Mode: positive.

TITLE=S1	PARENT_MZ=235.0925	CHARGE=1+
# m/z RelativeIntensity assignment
56.0500 0.200 C3H6N+
58.0656 0.216 C3H8N+
86.0965 0.466 C5H12N+
87.0441 0.208 C4H7O2+
102.0551 1.000 C4H8NO2+
126.1279 0.187
132.0657 0.199 C5H10NO3+
160.0604 0.280 C6H10NO4+ (C2H5NO2 lost)
177.0549 0.251
189.0871 0.279 C7H13N2O4+ (CH2O2 lost)
193.9305 0.382
213.9410 0.138
217.0822 0.158 C8H13N2O5+ (H2O lost)
235.0924 0.302 C8H15N2O6+ precursor
Interpretation: Likely formula C8H14N2O6 ([M+H]+, ion C8H15N2O6+). Estimated probability 0.97. Retention 42 s.
Possible structures for C8H14N2O6 [M+H]+ (probability): Ethylenediaminetriacetic acid, O=C(O)CNCCN(CC(=O)O)CC(=O)O (43%); something else (57%)

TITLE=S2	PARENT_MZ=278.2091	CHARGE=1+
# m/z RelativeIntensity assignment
56.9605 0.033
57.0703 0.033
64.9778 0.376
69.0702 0.179 C5H9+
80.9480 0.171
90.9743 0.030
90.9766 0.224
112.0758 1.000 C6H10NO+
113.0790 0.057
114.0007 0.036
149.0235 0.129
219.0570 0.047
278.2089 0.791 C15H29NNaO2+ precursor
Interpretation: Ion formula C15H29NNaO2+; adduct and structure open. This ion alone may not settle the call. Estimated probability 0.98. Retention 348 s.

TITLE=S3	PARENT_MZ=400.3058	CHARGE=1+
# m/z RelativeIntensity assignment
55.0547 0.067 C4H7+
57.0703 0.483 C4H9+
89.0597 0.479
91.8875 0.063
101.0961 0.079 C6H13O+
121.0649 0.552 C8H9O+
128.9537 0.269
133.0861 0.214
165.0911 0.390 C10H13O2+
199.0734 0.145
209.1173 0.089 C12H17O3+
271.1539 1.000 C14H23O5+
272.1571 0.171
383.2789 0.069 C22H39O5+ (NH3 lost)
Interpretation: Likely formula C22H38O5 ([M+NH4]+, ion C22H42NO5+). Estimated probability 0.98. Retention 390 s.
Possible structures for C22H38O5 [M+NH4]+ (probability): Triton X-45(n=4), CC(C)(C)CC(C)(C)c1ccc(OCCOCCOCCOCCO)cc1 (47%); something else (53%)

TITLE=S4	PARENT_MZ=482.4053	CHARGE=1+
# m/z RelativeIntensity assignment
57.0704 0.028
71.0859 0.027
89.0597 1.000
90.0631 0.049
133.0862 0.591
134.0896 0.036
177.1124 0.129
195.1231 0.034
239.1488 0.027
283.1751 0.417 C12H27O7+
284.1783 0.054
Interpretation: Likely formula C25H52O7 ([M+NH4]+, ion C25H56NO7+). Estimated probability 0.92. Retention 434 s.
Possible structures for C25H52O7 [M+NH4]+ (probability): CCCCCCCCCCCCCOCCOCCOCCOCCOCCOCCO (28%); CCCCCCCCCCCC(C)OCCOCCOCCOCCOCCOCCO (in silico) (6%); something else (66%)

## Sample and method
Instrument: Q Exactive
Study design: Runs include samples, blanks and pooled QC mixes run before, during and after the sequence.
Data set: Laboratory UC Berkeley Metabolomics
Tags: metabolomics, LC/MS
